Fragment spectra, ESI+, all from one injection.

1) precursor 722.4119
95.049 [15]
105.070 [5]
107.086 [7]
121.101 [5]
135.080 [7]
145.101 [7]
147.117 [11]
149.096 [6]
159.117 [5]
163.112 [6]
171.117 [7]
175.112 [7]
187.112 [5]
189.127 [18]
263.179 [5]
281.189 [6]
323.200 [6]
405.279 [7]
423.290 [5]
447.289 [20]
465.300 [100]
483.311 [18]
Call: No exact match. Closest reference: Cucurbitacin B 2-O-beta-D-glucoside, CC(=O)OC(C)(C)C=CC(=O)C(C)(O)C1C(O)CC2(C)C3CC=C4C(CC(OC5OC(CO)C(O)C(O)C5O)C(=O)C4(C)C)C3(C)C(=O)CC12C ([M+NH4]+ 738.4059), shifted by -15.9949 (-O). 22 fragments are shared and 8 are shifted. Formula C38H56O12, [M+NH4]+. Treat the relationship as a lead only. RT = 4.6 min

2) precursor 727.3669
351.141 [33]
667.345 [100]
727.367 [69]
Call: Ion formula C38H56NaO12+; adduct and structure open. Confidence 0.98. RT = 4.6 min.
Possible structures for C38H56O12 [M+Na]+ (probability): 0.13 CC(=O)OC1CC23CC24CCC(OC2OC(CO)C(O)C(O)C2O)C(C)(C)C4CC=C3C2(C)CC3(O)OC(C(=O)C4OC4(C)C)C(C)C3C12C; 0.87 none of these

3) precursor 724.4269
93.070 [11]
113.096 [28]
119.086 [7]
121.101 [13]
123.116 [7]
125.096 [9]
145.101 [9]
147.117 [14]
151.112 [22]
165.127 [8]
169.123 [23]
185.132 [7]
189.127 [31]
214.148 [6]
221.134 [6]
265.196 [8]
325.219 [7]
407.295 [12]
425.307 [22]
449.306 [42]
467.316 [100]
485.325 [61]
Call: Fragment formulas: 485.325 C30H45O5+, 467.316 C30H43O4+, 189.127 C13H17O+, 169.123 C10H17O2+, 151.112 C10H15O+, 113.096 C7H13O+. Likely formula C38H58O12 ([M+NH4]+, ion C38H62NO12+). Class: Steroids and steroid derivatives. Confidence 0.97. RT = 4.6 min

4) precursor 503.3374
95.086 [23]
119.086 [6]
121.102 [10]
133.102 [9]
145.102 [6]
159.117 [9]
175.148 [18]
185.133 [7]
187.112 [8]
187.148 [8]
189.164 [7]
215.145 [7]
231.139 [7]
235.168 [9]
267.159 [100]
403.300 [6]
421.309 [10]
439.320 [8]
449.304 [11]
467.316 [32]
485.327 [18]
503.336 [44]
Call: Peaks explained: 467.316 C30H43O4+, 267.159 C15H23O4+. Ion formula C30H47O6+; adduct and structure open. Confidence 1.00. RT = 4.8 min

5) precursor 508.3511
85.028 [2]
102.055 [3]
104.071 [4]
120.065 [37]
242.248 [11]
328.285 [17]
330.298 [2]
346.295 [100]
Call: No confident match or formula. RT = 4.9 min

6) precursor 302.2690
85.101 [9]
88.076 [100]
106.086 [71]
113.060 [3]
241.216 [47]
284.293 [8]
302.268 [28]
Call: Likely formula C17H35NO3 ([M+H]+, ion C17H36NO3+). Class: Fatty Acyls. Confidence 1.00. RT = 4.9 min.
Possible structures for C17H35NO3 [M+H]+ (probability): 0.48 N,N-bis(2-hydroxyethyl)tridecanamide, CCCCCCCCCCCCC(=O)N(CCO)CCO; 0.06 2-(2-hydroxyethylamino)ethyl tridecanoate, CCCCCCCCCCCCC(=O)OCCNCCO; 0.46 none of these

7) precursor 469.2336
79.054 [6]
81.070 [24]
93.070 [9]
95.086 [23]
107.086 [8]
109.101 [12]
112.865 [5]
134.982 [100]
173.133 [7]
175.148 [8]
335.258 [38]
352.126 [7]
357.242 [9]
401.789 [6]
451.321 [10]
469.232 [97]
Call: Likely formula C22H39O7P ([M+Na]+, ion C22H39NaO7P+). Confidence 0.94. RT = 5.0 min

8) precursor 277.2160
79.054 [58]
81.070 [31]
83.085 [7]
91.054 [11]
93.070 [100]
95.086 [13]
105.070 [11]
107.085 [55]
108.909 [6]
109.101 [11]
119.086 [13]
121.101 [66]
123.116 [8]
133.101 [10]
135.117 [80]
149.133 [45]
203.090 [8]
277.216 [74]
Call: Fragments: 135.117 C10H15+, 121.101 C9H13+, 93.070 C7H9+, 79.054 C6H7+. Ion formula C18H29O2+; adduct and structure open. Confidence 1.00. RT = 5.1 min

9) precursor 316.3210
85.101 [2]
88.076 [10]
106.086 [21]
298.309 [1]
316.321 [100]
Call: Assigned ions: 298.309 C19H40NO+, 85.101 C6H13+. Ion formula C19H42NO2+; adduct and structure open. Confidence 1.00. RT = 5.1 min

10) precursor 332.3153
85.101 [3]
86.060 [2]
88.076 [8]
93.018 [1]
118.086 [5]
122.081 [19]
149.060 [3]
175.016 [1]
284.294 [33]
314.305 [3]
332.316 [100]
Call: Peaks explained: 284.294 C18H38NO+, 122.081 C4H12NO3+, 118.086 C5H12NO2+, 88.076 C4H10NO+. Best ion formula, uncertain: C19H42NO3+. Confidence 0.87. RT = 5.1 min.
Possible structures for C19H42NO3 [M]+ (probability): 0.14 CCCCCCCCCCCCCCC[N+](O)(CCO)CCO (in silico); 0.86 none of these

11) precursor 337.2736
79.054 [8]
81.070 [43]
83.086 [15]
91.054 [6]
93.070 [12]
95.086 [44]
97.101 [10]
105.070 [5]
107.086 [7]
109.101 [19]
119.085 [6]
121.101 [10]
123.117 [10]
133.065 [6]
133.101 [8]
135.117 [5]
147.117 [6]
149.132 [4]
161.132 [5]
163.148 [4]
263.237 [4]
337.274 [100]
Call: Fragments: 121.101 C9H13+, 109.101 C8H13+, 95.086 C7H11+, 93.070 C7H9+, 83.086 C6H11+, 81.070 C6H9+. Ion formula C21H37O3+; adduct and structure open. Confidence 1.00. RT = 5.1 min

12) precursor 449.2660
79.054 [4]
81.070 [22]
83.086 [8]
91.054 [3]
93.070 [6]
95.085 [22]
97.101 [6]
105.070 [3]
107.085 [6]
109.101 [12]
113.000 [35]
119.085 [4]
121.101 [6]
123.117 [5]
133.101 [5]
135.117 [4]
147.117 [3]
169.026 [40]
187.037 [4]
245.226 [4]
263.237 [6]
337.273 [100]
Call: Assigned ions: 337.273 C21H37O3+, 169.026 C4H10O5P+, 113.000 CH6O4P+, 109.101 C8H13+, 95.085 C7H11+, 81.070 C6H9+. Likely formula C22H41O7P ([M+H]+, ion C22H42O7P+). Class: Glycerophospholipids. Confidence 0.97. RT = 5.2 min.
Possible structures for C22H41O7P [M+H]+ (probability): 0.44 CCCCCC=CCC=CCCCCCCCC(=O)OCC(O)COP(=O)(O)OC; 0.05 CCCCCC=CCC=CCCCCCCCC(=O)OC(CO)COP(=O)(O)OC (in silico); 0.51 none of these

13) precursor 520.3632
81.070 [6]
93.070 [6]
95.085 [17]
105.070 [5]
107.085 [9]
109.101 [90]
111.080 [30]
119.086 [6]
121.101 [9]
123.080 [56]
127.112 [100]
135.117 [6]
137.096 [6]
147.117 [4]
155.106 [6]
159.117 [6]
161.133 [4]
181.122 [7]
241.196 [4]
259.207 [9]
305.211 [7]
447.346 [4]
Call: Peaks explained: 127.112 C8H15O+, 123.080 C8H11O+, 121.101 C9H13+, 111.080 C7H11O+, 109.101 C8H13+, 95.085 C7H11+. Ion formula C30H50NO6+; adduct and structure open. Confidence 0.99. RT = 5.2 min

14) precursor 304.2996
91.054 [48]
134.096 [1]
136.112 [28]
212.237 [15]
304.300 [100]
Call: Fragments: 212.237 C14H30N+, 136.112 C9H14N+, 91.054 C7H7+. Likely formula C21H38N ([M]+, ion C21H38N+). Class: Benzene and substituted derivatives. Confidence 0.90. RT = 5.2 min.
Possible structures for C21H38N [M]+ (probability): 0.30 Benzododecinium, CCCCCCCCCCCC[N+](C)(C)Cc1ccccc1; 0.05 benzyl-dodecan-2-yl-dimethylazanium, CCCCCCCCCCC(C)[N+](C)(C)Cc1ccccc1; 0.65 none of these

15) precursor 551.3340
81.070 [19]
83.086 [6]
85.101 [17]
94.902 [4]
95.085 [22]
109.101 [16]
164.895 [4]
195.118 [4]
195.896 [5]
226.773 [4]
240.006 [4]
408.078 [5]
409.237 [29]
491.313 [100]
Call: Fragments: 491.313 C30H44NaO4+, 109.101 C8H13+, 95.085 C7H11+, 85.101 C6H13+, 83.086 C6H11+, 81.070 C6H9+. Likely formula C32H48O6 ([M+Na]+, ion C32H48NaO6+). Confidence 0.95. RT = 5.2 min

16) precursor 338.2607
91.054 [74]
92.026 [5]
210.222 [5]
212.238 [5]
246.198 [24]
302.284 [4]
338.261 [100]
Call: Fragment formulas: 246.198 C14H29ClN+, 212.238 C14H30N+, 92.026 C3H7ClN+, 91.054 C7H7+. Ion formula C21H37ClN+; adduct and structure open. Class: Benzene and substituted derivatives. Confidence 1.00. RT = 5.2 min

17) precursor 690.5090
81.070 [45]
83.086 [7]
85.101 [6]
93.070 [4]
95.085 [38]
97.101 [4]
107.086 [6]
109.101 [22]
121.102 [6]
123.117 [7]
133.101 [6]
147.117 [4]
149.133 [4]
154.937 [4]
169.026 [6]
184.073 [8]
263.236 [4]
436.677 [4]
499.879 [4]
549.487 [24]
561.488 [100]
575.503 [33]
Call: Fragment formulas: 561.488 C36H65O4+, 95.085 C7H11+, 81.070 C6H9+. Ion formula C37H73NO8P+; adduct and structure open. Class: Glycerophospholipids. Confidence 0.99. RT = 5.3 min

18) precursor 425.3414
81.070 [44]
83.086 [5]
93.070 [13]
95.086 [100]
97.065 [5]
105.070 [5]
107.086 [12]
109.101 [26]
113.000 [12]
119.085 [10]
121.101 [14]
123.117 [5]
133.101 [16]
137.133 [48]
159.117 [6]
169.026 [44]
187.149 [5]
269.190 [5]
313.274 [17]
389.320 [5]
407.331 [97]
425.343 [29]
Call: Peaks explained: 407.331 C29H43O+, 95.086 C7H11+. Ion formula C29H45O2+; adduct and structure open. Class: Steroids and steroid derivatives. Confidence 0.97. RT = 5.4 min

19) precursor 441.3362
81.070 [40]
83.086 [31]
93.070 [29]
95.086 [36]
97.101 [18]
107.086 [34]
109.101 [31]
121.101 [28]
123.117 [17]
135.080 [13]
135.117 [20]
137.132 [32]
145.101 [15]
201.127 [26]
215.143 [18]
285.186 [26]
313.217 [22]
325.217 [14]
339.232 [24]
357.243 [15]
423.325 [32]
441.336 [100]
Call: Fragment formulas: 423.325 C29H43O2+, 107.086 C8H11+, 95.086 C7H11+, 81.070 C6H9+. Ion formula C29H45O3+; adduct and structure open. Confidence 1.00. RT = 5.4 min

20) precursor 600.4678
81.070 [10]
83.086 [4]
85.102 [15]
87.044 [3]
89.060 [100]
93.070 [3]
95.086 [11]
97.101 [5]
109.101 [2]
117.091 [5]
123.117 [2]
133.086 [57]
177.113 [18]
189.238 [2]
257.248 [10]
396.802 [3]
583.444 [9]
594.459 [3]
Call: Main product ions: 177.113 C8H17O4+, 133.086 C6H13O3+, 89.060 C4H9O2+, 85.102 C6H13+. Tentative: Polidocanol (C30H62O10, [M+NH4]+), C(CO)OCCOCCOCCOCCOCCOCCOCCOCCOCCCCCCCCCCCC, or a close isomer. Chain, branch and double-bond positions are not determined. Belongs to Organic oxygen compounds > Organooxygen compounds. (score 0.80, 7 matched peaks). RT = 5.4 min

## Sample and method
Species: Cucumis melo and Bacillus subtilis
Mass spectrometer: Q Exactive
Preparation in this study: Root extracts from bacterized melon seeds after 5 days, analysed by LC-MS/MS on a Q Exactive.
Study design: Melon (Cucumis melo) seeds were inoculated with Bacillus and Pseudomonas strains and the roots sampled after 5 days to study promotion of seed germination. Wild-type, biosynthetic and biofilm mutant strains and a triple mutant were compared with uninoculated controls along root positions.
Strain: FZB42
Time: 5 days
Material: seed root
Setting: root position: inicio
Project: Bacterized roots 3
Tags: bacterial interactions
Repository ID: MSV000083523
